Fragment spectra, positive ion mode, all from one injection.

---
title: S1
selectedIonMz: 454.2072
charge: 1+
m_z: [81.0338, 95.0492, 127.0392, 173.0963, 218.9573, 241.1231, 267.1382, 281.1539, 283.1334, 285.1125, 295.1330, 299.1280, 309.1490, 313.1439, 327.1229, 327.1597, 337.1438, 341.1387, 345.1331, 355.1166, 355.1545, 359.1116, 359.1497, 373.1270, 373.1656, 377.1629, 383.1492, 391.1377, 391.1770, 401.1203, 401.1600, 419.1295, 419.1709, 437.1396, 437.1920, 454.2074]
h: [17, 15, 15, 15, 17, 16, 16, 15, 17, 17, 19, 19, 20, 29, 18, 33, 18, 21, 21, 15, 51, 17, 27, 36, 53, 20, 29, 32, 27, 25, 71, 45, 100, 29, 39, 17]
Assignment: Likely formula C22H28O9 ([M+NH4]+, ion C22H32NO9+). Likely class: Prenol lipids. Retention time: 5.1 min.
Annotated peaks: 81.0338 C5H5O+; 95.0492 C6H7O+; 127.0392 C6H7O3+; 173.0963 C12H13O+; 241.1231 C16H17O2+; 281.1539 C19H21O2+; 295.1330 C19H19O3+; 309.1490 C20H21O3+; 313.1439 C19H21O4+; 327.1229 C19H19O5+; 327.1597 C20H23O4+; 337.1438 C21H21O4+; 341.1387 C20H21O5+; 345.1331 C19H21O6+; 355.1545 C21H23O5+ (CH9NO4 lost); 359.1497 C20H23O6+ (C2H9NO3 lost); 373.1656 C21H25O6+ (CH7NO3 lost); 383.1492 C22H23O6+ (H9NO3 lost); 401.1600 C22H25O7+ (2 H2O + NH3 lost); 419.1709 C22H27O8+ (H2O + NH3 lost); 454.2074 C22H32NO9+ precursor

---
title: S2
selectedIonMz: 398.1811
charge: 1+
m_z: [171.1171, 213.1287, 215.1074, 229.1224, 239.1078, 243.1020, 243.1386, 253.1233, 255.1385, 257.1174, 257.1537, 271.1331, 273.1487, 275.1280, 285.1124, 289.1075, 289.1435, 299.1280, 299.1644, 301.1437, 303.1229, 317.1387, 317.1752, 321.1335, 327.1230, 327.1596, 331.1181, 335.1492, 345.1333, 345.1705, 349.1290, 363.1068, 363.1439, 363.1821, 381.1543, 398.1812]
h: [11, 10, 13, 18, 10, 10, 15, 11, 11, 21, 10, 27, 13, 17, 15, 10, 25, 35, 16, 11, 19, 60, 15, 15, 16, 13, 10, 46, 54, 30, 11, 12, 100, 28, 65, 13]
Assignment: Likely formula C19H24O8 ([M+NH4]+, ion C19H28NO8+). Retention time: 5.1 min.
Annotated peaks: 171.1171 C13H15+; 215.1074 C14H15O2+; 229.1224 C15H17O2+; 239.1078 C16H15O2+; 243.1386 C16H19O2+; 253.1233 C17H17O2+; 255.1385 C17H19O2+; 257.1174 C16H17O3+; 257.1537 C17H21O2+; 271.1331 C17H19O3+; 273.1487 C17H21O3+; 275.1280 C16H19O4+; 285.1124 C17H17O4+; 289.1075 C16H17O5+; 289.1435 C17H21O4+; 299.1280 C18H19O4+ (CH9NO4 lost); 301.1437 C18H21O4+ (CH7NO4 lost); 303.1229 C17H19O5+ (C2H9NO3 lost); 317.1387 C18H21O5+ (CH7NO3 lost); 321.1335 C17H21O6+ (C2H7NO2 lost); 327.1230 C19H19O5+ (H9NO3 lost); 331.1181 C18H19O6+ (CH9NO2 lost); 335.1492 C18H23O6+ (CH5NO2 lost); 345.1333 C19H21O6+ (2 H2O + NH3 lost); 349.1290 C18H21O7+ (CH7NO lost); 363.1439 C19H23O7+ (H2O + NH3 lost); 381.1543 C19H25O8+ (NH3 lost); 398.1812 C19H28NO8+ precursor

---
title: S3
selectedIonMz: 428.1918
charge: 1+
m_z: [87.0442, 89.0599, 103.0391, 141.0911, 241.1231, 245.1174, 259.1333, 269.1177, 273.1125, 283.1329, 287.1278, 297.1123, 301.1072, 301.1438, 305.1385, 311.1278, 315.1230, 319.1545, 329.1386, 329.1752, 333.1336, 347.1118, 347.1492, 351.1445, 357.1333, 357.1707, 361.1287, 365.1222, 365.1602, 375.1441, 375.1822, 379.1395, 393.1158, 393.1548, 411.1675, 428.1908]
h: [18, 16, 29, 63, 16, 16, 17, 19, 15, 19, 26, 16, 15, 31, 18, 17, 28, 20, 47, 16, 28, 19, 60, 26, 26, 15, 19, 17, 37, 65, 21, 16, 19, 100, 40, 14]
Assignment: Likely formula C20H26O9 ([M+NH4]+, ion C20H30NO9+). Retention time: 5.1 min.
Annotated peaks: 87.0442 C4H7O2+; 89.0599 C4H9O2+; 103.0391 C4H7O3+; 141.0911 C8H13O2+; 245.1174 C15H17O3+; 259.1333 C16H19O3+; 269.1177 C17H17O3+; 283.1329 C18H19O3+; 287.1278 C17H19O4+; 297.1123 C18H17O4+; 301.1072 C17H17O5+; 301.1438 C18H21O4+; 305.1385 C17H21O5+; 311.1278 C19H19O4+; 315.1230 C18H19O5+; 319.1545 C18H23O5+; 329.1386 C19H21O5+ (CH9NO4 lost); 333.1336 C18H21O6+ (C2H9NO3 lost); 347.1492 C19H23O6+ (CH7NO3 lost); 351.1445 C18H23O7+ (C2H7NO2 lost); 357.1333 C20H21O6+ (H9NO3 lost); 361.1287 C19H21O7+ (CH9NO2 lost); 365.1602 C19H25O7+ (CH5NO2 lost); 375.1441 C20H23O7+ (2 H2O + NH3 lost); 379.1395 C19H23O8+ (CH7NO lost); 393.1548 C20H25O8+ (H2O + NH3 lost); 428.1908 C20H30NO9+ precursor

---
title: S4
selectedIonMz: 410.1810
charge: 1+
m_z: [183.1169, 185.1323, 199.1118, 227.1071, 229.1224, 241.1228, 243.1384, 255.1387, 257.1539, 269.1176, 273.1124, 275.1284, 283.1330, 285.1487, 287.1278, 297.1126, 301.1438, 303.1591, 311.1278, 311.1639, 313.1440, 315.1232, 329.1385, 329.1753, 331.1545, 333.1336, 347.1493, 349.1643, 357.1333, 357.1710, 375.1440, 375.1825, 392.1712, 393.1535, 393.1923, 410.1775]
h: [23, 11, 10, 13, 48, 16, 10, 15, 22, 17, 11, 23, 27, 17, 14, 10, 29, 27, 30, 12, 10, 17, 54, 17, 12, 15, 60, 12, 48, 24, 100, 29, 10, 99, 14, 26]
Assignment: Likely formula C20H24O8 ([M+NH4]+, ion C20H28NO8+). Retention time: 5.1 min.
Annotated peaks: 183.1169 C14H15+; 185.1323 C14H17+; 199.1118 C14H15O+; 227.1071 C15H15O2+; 229.1224 C15H17O2+; 241.1228 C16H17O2+; 243.1384 C16H19O2+; 255.1387 C17H19O2+; 257.1539 C17H21O2+; 269.1176 C17H17O3+; 273.1124 C16H17O4+; 275.1284 C16H19O4+; 283.1330 C18H19O3+; 285.1487 C18H21O3+; 287.1278 C17H19O4+; 297.1126 C18H17O4+; 301.1438 C18H21O4+; 303.1591 C18H23O4+; 311.1278 C19H19O4+ (CH9NO4 lost); 313.1440 C19H21O4+ (CH7NO4 lost); 315.1232 C18H19O5+ (C2H9NO3 lost); 329.1385 C19H21O5+ (CH7NO3 lost); 331.1545 C19H23O5+ (CH5NO3 lost); 333.1336 C18H21O6+ (C2H7NO2 lost); 347.1493 C19H23O6+ (CH5NO2 lost); 349.1643 C19H25O6+ (CH3NO2 lost); 357.1333 C20H21O6+ (2 H2O + NH3 lost); 375.1440 C20H23O7+ (H2O + NH3 lost); 392.1712 C20H26NO7+ (H2O lost); 410.1775 C20H28NO8+ precursor

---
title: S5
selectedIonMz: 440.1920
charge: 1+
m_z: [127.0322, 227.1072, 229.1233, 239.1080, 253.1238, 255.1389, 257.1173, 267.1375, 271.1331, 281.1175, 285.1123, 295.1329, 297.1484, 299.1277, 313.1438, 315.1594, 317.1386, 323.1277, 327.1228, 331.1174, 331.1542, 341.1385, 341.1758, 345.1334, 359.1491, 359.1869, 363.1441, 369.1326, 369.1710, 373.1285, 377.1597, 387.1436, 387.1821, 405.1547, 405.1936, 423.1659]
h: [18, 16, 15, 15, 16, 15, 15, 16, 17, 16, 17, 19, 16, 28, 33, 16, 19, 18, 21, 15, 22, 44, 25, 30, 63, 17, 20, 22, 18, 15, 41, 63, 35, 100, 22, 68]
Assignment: Likely formula C21H26O9 ([M+NH4]+, ion C21H30NO9+). Retention time: 5.1 min.
Annotated peaks: 227.1072 C15H15O2+; 229.1233 C15H17O2+; 255.1389 C17H19O2+; 257.1173 C16H17O3+; 267.1375 C18H19O2+; 271.1331 C17H19O3+; 281.1175 C18H17O3+; 295.1329 C19H19O3+; 297.1484 C19H21O3+; 299.1277 C18H19O4+; 313.1438 C19H21O4+; 315.1594 C19H23O4+; 317.1386 C18H21O5+; 323.1277 C20H19O4+; 327.1228 C19H19O5+; 331.1174 C18H19O6+; 331.1542 C19H23O5+; 341.1385 C20H21O5+ (CH9NO4 lost); 345.1334 C19H21O6+ (C2H9NO3 lost); 359.1491 C20H23O6+ (CH7NO3 lost); 363.1441 C19H23O7+ (C2H7NO2 lost); 369.1326 C21H21O6+ (H9NO3 lost); 373.1285 C20H21O7+ (CH9NO2 lost); 377.1597 C20H25O7+ (CH5NO2 lost); 387.1436 C21H23O7+ (2 H2O + NH3 lost); 405.1547 C21H25O8+ (H2O + NH3 lost); 423.1659 C21H27O9+ (NH3 lost)

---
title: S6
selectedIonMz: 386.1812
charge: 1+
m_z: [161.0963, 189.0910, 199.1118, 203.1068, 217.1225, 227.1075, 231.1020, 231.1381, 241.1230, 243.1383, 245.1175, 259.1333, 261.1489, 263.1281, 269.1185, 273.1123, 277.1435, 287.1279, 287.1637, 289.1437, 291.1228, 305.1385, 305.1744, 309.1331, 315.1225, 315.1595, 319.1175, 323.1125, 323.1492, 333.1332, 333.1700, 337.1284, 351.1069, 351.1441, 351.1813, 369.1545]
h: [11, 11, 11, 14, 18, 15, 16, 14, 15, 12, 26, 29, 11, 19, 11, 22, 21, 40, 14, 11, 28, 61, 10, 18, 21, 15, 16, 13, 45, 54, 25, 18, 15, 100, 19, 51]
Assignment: Likely formula C18H24O8 ([M+NH4]+, ion C18H28NO8+). Retention time: 5.1 min.
Annotated peaks: 161.0963 C11H13O+; 189.0910 C12H13O2+; 199.1118 C14H15O+; 203.1068 C13H15O2+; 217.1225 C14H17O2+; 227.1075 C15H15O2+; 231.1381 C15H19O2+; 241.1230 C16H17O2+; 243.1383 C16H19O2+; 245.1175 C15H17O3+; 259.1333 C16H19O3+; 261.1489 C16H21O3+; 263.1281 C15H19O4+; 269.1185 C17H17O3+; 273.1123 C16H17O4+; 277.1435 C16H21O4+; 287.1279 C17H19O4+ (CH9NO4 lost); 289.1437 C17H21O4+ (CH7NO4 lost); 291.1228 C16H19O5+ (C2H9NO3 lost); 305.1385 C17H21O5+ (CH7NO3 lost); 309.1331 C16H21O6+ (C2H7NO2 lost); 315.1225 C18H19O5+ (H9NO3 lost); 319.1175 C17H19O6+ (CH9NO2 lost); 323.1125 C16H19O7+ (C2H9NO lost); 323.1492 C17H23O6+ (CH5NO2 lost); 333.1332 C18H21O6+ (2 H2O + NH3 lost); 337.1284 C17H21O7+ (CH7NO lost); 351.1441 C18H23O7+ (H2O + NH3 lost); 369.1545 C18H25O8+ (NH3 lost)

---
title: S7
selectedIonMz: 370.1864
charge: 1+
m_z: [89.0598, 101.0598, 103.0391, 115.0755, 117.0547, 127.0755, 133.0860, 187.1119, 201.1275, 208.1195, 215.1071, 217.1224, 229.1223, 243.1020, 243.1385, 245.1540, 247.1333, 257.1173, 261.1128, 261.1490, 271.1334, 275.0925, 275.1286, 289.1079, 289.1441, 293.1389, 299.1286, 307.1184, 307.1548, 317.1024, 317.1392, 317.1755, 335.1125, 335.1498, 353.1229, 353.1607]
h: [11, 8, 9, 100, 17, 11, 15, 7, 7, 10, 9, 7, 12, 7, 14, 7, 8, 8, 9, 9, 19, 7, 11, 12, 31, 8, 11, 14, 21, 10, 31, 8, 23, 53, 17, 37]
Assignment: Likely formula C18H24O7 ([M+NH4]+, ion C18H28NO7+). Retention time: 5.1 min.
Annotated peaks: 89.0598 C4H9O2+; 101.0598 C5H9O2+; 103.0391 C4H7O3+; 115.0755 C6H11O2+; 117.0547 C5H9O3+; 127.0755 C7H11O2+; 187.1119 C13H15O+; 201.1275 C14H17O+; 217.1224 C14H17O2+; 229.1223 C15H17O2+; 243.1020 C15H15O3+; 243.1385 C16H19O2+; 245.1540 C16H21O2+; 247.1333 C15H19O3+; 257.1173 C16H17O3+; 261.1128 C15H17O4+; 261.1490 C16H21O3+; 271.1334 C17H19O3+ (CH9NO4 lost); 275.0925 C15H15O5+ (C3H13NO2 lost); 275.1286 C16H19O4+ (C2H9NO3 lost); 289.1079 C16H17O5+ (C2H11NO2 lost); 289.1441 C17H21O4+ (CH7NO3 lost); 293.1389 C16H21O5+ (C2H7NO2 lost); 299.1286 C18H19O4+ (H9NO3 lost); 307.1184 C16H19O6+ (C2H9NO lost); 307.1548 C17H23O5+ (CH5NO2 lost); 317.1392 C18H21O5+ (2 H2O + NH3 lost); 335.1498 C18H23O6+ (H2O + NH3 lost); 353.1607 C18H25O7+ (NH3 lost)

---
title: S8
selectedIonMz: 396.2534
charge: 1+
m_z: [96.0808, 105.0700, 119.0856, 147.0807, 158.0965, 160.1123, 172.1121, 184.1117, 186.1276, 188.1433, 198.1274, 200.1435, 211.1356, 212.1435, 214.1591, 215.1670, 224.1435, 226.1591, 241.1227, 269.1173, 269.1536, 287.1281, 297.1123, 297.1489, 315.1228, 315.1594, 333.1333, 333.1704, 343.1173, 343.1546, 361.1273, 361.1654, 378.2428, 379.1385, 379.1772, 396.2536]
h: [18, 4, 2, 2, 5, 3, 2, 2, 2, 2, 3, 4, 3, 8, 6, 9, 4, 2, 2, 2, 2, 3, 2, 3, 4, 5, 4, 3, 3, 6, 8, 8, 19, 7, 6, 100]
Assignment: The ion is C25H34NO3+. Retention time: 5.1 min.
Annotated peaks: 96.0808 C6H10N+; 105.0700 C8H9+; 119.0856 C9H11+; 147.0807 C10H11O+; 158.0965 C11H12N+; 160.1123 C11H14N+; 172.1121 C12H14N+; 184.1117 C13H14N+; 186.1276 C13H16N+; 188.1433 C13H18N+; 198.1274 C14H16N+; 200.1435 C14H18N+; 211.1356 C15H17N+•; 212.1435 C15H18N+; 214.1591 C15H20N+; 215.1670 C15H21N+•; 224.1435 C16H18N+; 226.1591 C16H20N+; 241.1227 C16H17O2+; 269.1173 C17H17O3+; 269.1536 C18H21O2+; 297.1489 C19H21O3+ (C6H13N lost); 378.2428 C25H32NO2+ (H2O lost); 396.2536 C25H34NO3+ precursor

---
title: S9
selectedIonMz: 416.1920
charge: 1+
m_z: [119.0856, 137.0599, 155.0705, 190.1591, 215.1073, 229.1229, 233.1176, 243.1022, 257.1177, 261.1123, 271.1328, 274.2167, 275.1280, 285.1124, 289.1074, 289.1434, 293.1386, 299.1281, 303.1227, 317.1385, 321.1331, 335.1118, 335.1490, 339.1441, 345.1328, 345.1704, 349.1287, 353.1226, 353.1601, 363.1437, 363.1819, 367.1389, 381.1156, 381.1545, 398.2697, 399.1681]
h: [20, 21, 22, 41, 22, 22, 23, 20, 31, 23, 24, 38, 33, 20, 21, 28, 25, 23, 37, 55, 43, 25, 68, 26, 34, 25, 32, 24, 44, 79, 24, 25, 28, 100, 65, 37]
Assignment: The ion is C19H30NO9+. Retention time: 5.1 min.
Annotated peaks: 119.0856 C9H11+; 137.0599 C8H9O2+; 155.0705 C8H11O3+; 190.1591 C13H20N+; 215.1073 C14H15O2+; 233.1176 C14H17O3+; 257.1177 C16H17O3+; 271.1328 C17H19O3+; 275.1280 C16H19O4+; 285.1124 C17H17O4+; 289.1074 C16H17O5+; 289.1434 C17H21O4+; 293.1386 C16H21O5+; 299.1281 C18H19O4+; 303.1227 C17H19O5+; 317.1385 C18H21O5+ (CH9NO4 lost); 321.1331 C17H21O6+ (C2H9NO3 lost); 335.1490 C18H23O6+ (CH7NO3 lost); 339.1441 C17H23O7+ (C2H7NO2 lost); 345.1328 C19H21O6+ (H9NO3 lost); 349.1287 C18H21O7+ (CH9NO2 lost); 353.1226 C17H21O8+ (C2H9NO lost); 353.1601 C18H25O7+ (CH5NO2 lost); 363.1437 C19H23O7+ (2 H2O + NH3 lost); 367.1389 C18H23O8+ (CH7NO lost); 381.1545 C19H25O8+ (H2O + NH3 lost)

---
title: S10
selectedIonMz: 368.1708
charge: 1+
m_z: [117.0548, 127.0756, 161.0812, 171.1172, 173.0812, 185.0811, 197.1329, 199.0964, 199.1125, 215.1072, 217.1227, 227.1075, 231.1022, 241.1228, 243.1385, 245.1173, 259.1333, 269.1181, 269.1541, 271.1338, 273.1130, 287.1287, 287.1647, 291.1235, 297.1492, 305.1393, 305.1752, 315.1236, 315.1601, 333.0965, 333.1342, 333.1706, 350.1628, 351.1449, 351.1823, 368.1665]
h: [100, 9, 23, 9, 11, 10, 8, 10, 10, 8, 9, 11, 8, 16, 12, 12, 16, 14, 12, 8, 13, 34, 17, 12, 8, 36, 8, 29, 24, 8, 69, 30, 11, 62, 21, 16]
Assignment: The ion is C18H26NO7+. Retention time: 5.1 min.
Annotated peaks: 117.0548 C5H9O3+; 127.0756 C7H11O2+; 161.0812 C7H13O4+; 171.1172 C13H15+; 173.0812 C8H13O4+; 185.0811 C9H13O4+; 197.1329 C15H17+; 199.0964 C10H15O4+; 199.1125 C14H15O+; 215.1072 C14H15O2+; 217.1227 C14H17O2+; 227.1075 C15H15O2+; 231.1022 C14H15O3+; 241.1228 C16H17O2+; 243.1385 C16H19O2+; 245.1173 C15H17O3+; 259.1333 C16H19O3+; 269.1181 C17H17O3+ (CH9NO4 lost); 271.1338 C17H19O3+ (CH7NO4 lost); 273.1130 C16H17O4+ (C2H9NO3 lost); 287.1287 C17H19O4+ (CH7NO3 lost); 291.1235 C16H19O5+ (C2H7NO2 lost); 305.1393 C17H21O5+ (CH5NO2 lost); 315.1236 C18H19O5+ (2 H2O + NH3 lost); 333.1342 C18H21O6+ (H2O + NH3 lost); 351.1449 C18H23O7+ (NH3 lost); 368.1665 C18H26NO7+ precursor

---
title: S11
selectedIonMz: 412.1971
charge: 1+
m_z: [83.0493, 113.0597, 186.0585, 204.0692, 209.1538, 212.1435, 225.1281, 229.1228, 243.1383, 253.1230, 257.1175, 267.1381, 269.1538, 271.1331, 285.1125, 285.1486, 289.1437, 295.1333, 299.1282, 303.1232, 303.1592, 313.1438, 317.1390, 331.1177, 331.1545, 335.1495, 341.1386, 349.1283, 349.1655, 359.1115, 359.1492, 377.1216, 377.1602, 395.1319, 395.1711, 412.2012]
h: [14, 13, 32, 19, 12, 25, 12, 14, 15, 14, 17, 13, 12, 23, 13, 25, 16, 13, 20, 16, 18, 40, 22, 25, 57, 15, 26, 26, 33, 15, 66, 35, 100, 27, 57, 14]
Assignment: The ion is C20H30NO8+. Retention time: 5.2 min.
Annotated peaks: 83.0493 C5H7O+; 113.0597 C6H9O2+; 209.1538 C13H21O2+; 212.1435 C15H18N+; 225.1281 C16H17O+; 229.1228 C15H17O2+; 243.1383 C16H19O2+; 253.1230 C17H17O2+; 267.1381 C18H19O2+; 269.1538 C18H21O2+; 271.1331 C17H19O3+; 285.1125 C17H17O4+; 285.1486 C18H21O3+; 289.1437 C17H21O4+; 295.1333 C19H19O3+; 299.1282 C18H19O4+; 303.1232 C17H19O5+; 303.1592 C18H23O4+; 313.1438 C19H21O4+ (CH9NO4 lost); 317.1390 C18H21O5+ (C2H9NO3 lost); 331.1177 C18H19O6+ (C2H11NO2 lost); 331.1545 C19H23O5+ (CH7NO3 lost); 335.1495 C18H23O6+ (C2H7NO2 lost); 341.1386 C20H21O5+ (H9NO3 lost); 349.1283 C18H21O7+ (C2H9NO lost); 349.1655 C19H25O6+ (CH5NO2 lost); 359.1492 C20H23O6+ (2 H2O + NH3 lost); 377.1602 C20H25O7+ (H2O + NH3 lost); 395.1711 C20H27O8+ (NH3 lost); 412.2012 C20H30NO8+ precursor

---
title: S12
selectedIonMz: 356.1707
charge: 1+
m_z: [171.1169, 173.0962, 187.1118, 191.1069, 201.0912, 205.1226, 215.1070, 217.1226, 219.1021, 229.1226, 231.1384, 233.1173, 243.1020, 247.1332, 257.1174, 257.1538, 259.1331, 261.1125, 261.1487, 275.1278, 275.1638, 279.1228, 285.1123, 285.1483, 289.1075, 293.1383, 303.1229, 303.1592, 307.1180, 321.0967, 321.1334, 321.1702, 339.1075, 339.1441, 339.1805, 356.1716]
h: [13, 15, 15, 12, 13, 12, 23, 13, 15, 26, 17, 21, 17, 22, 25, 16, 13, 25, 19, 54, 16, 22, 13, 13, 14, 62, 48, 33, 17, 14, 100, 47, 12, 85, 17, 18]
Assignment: The ion is C17H26NO7+. Retention time: 5.2 min.
Annotated peaks: 171.1169 C13H15+; 173.0962 C12H13O+; 187.1118 C13H15O+; 191.1069 C12H15O2+; 205.1226 C13H17O2+; 215.1070 C14H15O2+; 217.1226 C14H17O2+; 219.1021 C13H15O3+; 229.1226 C15H17O2+; 231.1384 C15H19O2+; 233.1173 C14H17O3+; 243.1020 C15H15O3+; 247.1332 C15H19O3+; 257.1174 C16H17O3+ (CH9NO4 lost); 259.1331 C16H19O3+ (CH7NO4 lost); 261.1125 C15H17O4+ (C2H9NO3 lost); 261.1487 C16H21O3+ (CH5NO4 lost); 275.1278 C16H19O4+ (CH7NO3 lost); 279.1228 C15H19O5+ (C2H7NO2 lost); 285.1123 C17H17O4+ (H9NO3 lost); 289.1075 C16H17O5+ (CH9NO2 lost); 293.1383 C16H21O5+ (CH5NO2 lost); 303.1229 C17H19O5+ (2 H2O + NH3 lost); 307.1180 C16H19O6+ (CH7NO lost); 321.1334 C17H21O6+ (H2O + NH3 lost); 339.1441 C17H23O7+ (NH3 lost); 356.1716 C17H26NO7+ precursor

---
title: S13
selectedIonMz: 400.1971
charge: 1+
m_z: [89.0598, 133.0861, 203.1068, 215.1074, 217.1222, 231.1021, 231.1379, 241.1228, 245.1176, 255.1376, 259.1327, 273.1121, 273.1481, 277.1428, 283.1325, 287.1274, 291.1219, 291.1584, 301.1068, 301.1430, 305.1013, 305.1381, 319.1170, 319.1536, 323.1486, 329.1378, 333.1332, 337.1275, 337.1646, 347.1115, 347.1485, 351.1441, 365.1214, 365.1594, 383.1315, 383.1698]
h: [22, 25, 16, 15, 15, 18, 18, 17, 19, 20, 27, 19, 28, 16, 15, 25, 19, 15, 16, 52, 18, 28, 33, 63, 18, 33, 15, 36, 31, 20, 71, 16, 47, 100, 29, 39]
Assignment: Likely formula C19H26O8 ([M+NH4]+, ion C19H30NO8+). Retention time: 5.2 min.
Annotated peaks: 89.0598 C4H9O2+; 203.1068 C13H15O2+; 215.1074 C14H15O2+; 217.1222 C14H17O2+; 231.1379 C15H19O2+; 241.1228 C16H17O2+; 255.1376 C17H19O2+; 259.1327 C16H19O3+; 273.1121 C16H17O4+; 273.1481 C17H21O3+; 277.1428 C16H21O4+; 283.1325 C18H19O3+; 287.1274 C17H19O4+; 301.1068 C17H17O5+ (C2H13NO3 lost); 301.1430 C18H21O4+ (CH9NO4 lost); 305.1381 C17H21O5+ (C2H9NO3 lost); 319.1170 C17H19O6+ (C2H11NO2 lost); 319.1536 C18H23O5+ (CH7NO3 lost); 323.1486 C17H23O6+ (C2H7NO2 lost); 329.1378 C19H21O5+ (H9NO3 lost); 333.1332 C18H21O6+ (CH9NO2 lost); 337.1646 C18H25O6+ (CH5NO2 lost); 347.1485 C19H23O6+ (2 H2O + NH3 lost); 351.1441 C18H23O7+ (CH7NO lost); 365.1594 C19H25O7+ (H2O + NH3 lost); 383.1698 C19H27O8+ (NH3 lost)

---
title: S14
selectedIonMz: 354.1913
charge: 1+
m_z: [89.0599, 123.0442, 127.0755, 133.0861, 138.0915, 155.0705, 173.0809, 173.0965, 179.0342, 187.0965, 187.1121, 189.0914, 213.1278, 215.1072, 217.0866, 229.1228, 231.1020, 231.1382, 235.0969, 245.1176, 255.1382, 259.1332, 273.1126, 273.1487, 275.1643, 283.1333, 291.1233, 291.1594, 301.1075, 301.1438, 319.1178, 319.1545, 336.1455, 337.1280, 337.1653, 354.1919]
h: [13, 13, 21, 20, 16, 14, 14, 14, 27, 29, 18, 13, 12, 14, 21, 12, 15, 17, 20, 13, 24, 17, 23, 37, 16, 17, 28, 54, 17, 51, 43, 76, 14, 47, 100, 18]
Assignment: Likely formula C18H24O6 ([M+NH4]+, ion C18H28NO6+). Retention time: 5.2 min.
Annotated peaks: 89.0599 C4H9O2+; 123.0442 C7H7O2+; 127.0755 C7H11O2+; 155.0705 C8H11O3+; 173.0809 C8H13O4+; 173.0965 C12H13O+; 179.0342 C9H7O4+; 187.0965 C9H15O4+; 187.1121 C13H15O+; 189.0914 C12H13O2+; 213.1278 C15H17O+; 229.1228 C15H17O2+; 231.1382 C15H19O2+; 235.0969 C13H15O4+; 245.1176 C15H17O3+; 255.1382 C17H19O2+ (CH9NO4 lost); 259.1332 C16H19O3+ (C2H9NO3 lost); 273.1126 C16H17O4+ (C2H11NO2 lost); 273.1487 C17H21O3+ (CH7NO3 lost); 275.1643 C17H23O3+ (CH5NO3 lost); 283.1333 C18H19O3+ (H9NO3 lost); 291.1233 C16H19O5+ (C2H9NO lost); 291.1594 C17H23O4+ (CH5NO2 lost); 301.1438 C18H21O4+ (2 H2O + NH3 lost); 319.1545 C18H23O5+ (H2O + NH3 lost); 337.1653 C18H25O6+ (NH3 lost); 354.1919 C18H28NO6+ precursor

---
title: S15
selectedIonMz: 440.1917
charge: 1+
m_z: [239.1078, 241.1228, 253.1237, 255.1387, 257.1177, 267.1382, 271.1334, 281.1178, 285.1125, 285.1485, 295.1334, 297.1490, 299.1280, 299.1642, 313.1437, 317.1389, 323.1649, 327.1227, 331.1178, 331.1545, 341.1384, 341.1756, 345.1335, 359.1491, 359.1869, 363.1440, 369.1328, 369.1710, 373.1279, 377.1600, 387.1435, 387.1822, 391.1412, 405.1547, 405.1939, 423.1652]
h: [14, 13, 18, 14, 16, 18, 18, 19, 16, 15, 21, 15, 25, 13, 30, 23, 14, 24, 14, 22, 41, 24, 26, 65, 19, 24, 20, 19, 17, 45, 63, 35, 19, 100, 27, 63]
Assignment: Likely formula C21H26O9 ([M+NH4]+, ion C21H30NO9+). Retention time: 5.2 min.
Annotated peaks: 239.1078 C16H15O2+; 241.1228 C16H17O2+; 255.1387 C17H19O2+; 257.1177 C16H17O3+; 267.1382 C18H19O2+; 271.1334 C17H19O3+; 281.1178 C18H17O3+; 285.1485 C18H21O3+; 295.1334 C19H19O3+; 297.1490 C19H21O3+; 299.1280 C18H19O4+; 299.1642 C19H23O3+; 313.1437 C19H21O4+; 317.1389 C18H21O5+; 327.1227 C19H19O5+; 331.1178 C18H19O6+; 331.1545 C19H23O5+; 341.1384 C20H21O5+ (CH9NO4 lost); 345.1335 C19H21O6+ (C2H9NO3 lost); 359.1491 C20H23O6+ (CH7NO3 lost); 363.1440 C19H23O7+ (C2H7NO2 lost); 369.1328 C21H21O6+ (H9NO3 lost); 373.1279 C20H21O7+ (CH9NO2 lost); 377.1600 C20H25O7+ (CH5NO2 lost); 387.1435 C21H23O7+ (2 H2O + NH3 lost); 405.1547 C21H25O8+ (H2O + NH3 lost); 423.1652 C21H27O9+ (NH3 lost)

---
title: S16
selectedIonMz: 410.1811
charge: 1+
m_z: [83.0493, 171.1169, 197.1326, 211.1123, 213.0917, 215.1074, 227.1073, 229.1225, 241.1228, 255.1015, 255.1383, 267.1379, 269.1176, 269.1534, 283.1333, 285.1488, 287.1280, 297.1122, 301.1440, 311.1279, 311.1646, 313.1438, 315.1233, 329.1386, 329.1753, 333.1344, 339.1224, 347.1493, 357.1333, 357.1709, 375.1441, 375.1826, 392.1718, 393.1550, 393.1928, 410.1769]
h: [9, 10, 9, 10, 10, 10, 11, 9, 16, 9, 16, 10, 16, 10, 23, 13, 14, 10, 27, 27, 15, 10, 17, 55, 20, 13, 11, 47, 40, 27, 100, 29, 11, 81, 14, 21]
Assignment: The ion is C20H28NO8+. Retention time: 5.2 min.
Annotated peaks: 83.0493 C5H7O+; 171.1169 C13H15+; 197.1326 C15H17+; 211.1123 C15H15O+; 213.0917 C14H13O2+; 215.1074 C14H15O2+; 227.1073 C15H15O2+; 229.1225 C15H17O2+; 241.1228 C16H17O2+; 255.1383 C17H19O2+; 267.1379 C18H19O2+; 269.1176 C17H17O3+; 269.1534 C18H21O2+; 283.1333 C18H19O3+; 285.1488 C18H21O3+; 287.1280 C17H19O4+; 297.1122 C18H17O4+; 301.1440 C18H21O4+; 311.1279 C19H19O4+ (CH9NO4 lost); 313.1438 C19H21O4+ (CH7NO4 lost); 315.1233 C18H19O5+ (C2H9NO3 lost); 329.1386 C19H21O5+ (CH7NO3 lost); 333.1344 C18H21O6+ (C2H7NO2 lost); 339.1224 C20H19O5+ (H9NO3 lost); 347.1493 C19H23O6+ (CH5NO2 lost); 357.1333 C20H21O6+ (2 H2O + NH3 lost); 375.1441 C20H23O7+ (H2O + NH3 lost); 392.1718 C20H26NO7+ (H2O lost); 393.1550 C20H25O8+ (NH3 lost); 410.1769 C20H28NO8+ precursor

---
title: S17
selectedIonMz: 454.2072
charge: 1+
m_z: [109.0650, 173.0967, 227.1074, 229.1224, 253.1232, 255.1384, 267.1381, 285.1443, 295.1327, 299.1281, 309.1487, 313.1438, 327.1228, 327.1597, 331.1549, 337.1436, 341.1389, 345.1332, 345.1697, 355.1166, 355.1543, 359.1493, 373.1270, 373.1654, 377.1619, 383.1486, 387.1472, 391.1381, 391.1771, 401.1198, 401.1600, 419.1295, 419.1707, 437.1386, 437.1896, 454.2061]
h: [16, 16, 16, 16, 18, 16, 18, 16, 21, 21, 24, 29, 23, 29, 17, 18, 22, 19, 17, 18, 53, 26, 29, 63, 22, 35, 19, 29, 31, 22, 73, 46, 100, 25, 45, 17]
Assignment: Likely formula C22H28O9 ([M+NH4]+, ion C22H32NO9+). Likely class: Prenol lipids. Retention time: 5.2 min.
Annotated peaks: 109.0650 C7H9O+; 173.0967 C12H13O+; 227.1074 C15H15O2+; 229.1224 C15H17O2+; 255.1384 C17H19O2+; 295.1327 C19H19O3+; 309.1487 C20H21O3+; 313.1438 C19H21O4+; 327.1228 C19H19O5+; 327.1597 C20H23O4+; 331.1549 C19H23O5+; 337.1436 C21H21O4+; 341.1389 C20H21O5+; 345.1332 C19H21O6+; 345.1697 C20H25O5+; 355.1543 C21H23O5+ (CH9NO4 lost); 359.1493 C20H23O6+ (C2H9NO3 lost); 373.1654 C21H25O6+ (CH7NO3 lost); 383.1486 C22H23O6+ (H9NO3 lost); 391.1381 C20H23O8+ (C2H9NO lost); 401.1600 C22H25O7+ (2 H2O + NH3 lost); 419.1707 C22H27O8+ (H2O + NH3 lost); 454.2061 C22H32NO9+ precursor

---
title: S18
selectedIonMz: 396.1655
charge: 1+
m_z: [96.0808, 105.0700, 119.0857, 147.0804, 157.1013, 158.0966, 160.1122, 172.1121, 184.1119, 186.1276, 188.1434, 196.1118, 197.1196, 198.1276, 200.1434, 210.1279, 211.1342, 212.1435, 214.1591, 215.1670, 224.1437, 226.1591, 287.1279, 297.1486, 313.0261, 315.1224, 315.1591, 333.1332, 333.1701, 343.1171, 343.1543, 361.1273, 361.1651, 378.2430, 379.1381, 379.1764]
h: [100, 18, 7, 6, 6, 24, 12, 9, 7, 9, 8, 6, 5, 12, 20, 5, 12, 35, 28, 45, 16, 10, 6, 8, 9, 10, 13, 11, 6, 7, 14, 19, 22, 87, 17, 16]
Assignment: The ion is C19H26NO8+. Retention time: 5.2 min.
Annotated peaks: 105.0700 C8H9+; 119.0857 C9H11+; 147.0804 C10H11O+; 157.1013 C12H13+; 158.0966 C11H12N+; 160.1122 C11H14N+; 172.1121 C12H14N+; 184.1119 C13H14N+; 186.1276 C13H16N+; 188.1434 C13H18N+; 196.1118 C14H14N+; 198.1276 C14H16N+; 200.1434 C14H18N+; 210.1279 C15H16N+; 212.1435 C15H18N+; 214.1591 C15H20N+; 215.1670 C15H21N+•; 224.1437 C16H18N+; 226.1591 C16H20N+; 287.1279 C17H19O4+; 315.1224 C18H19O5+ (CH7NO3 lost); 333.1332 C18H21O6+ (CH5NO2 lost); 343.1171 C19H19O6+ (2 H2O + NH3 lost); 379.1381 C19H23O8+ (NH3 lost)

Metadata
Source given for the study: Ocean Environmental Samples
Acquired on: Q Exactive
Method: Q Exactive
Study: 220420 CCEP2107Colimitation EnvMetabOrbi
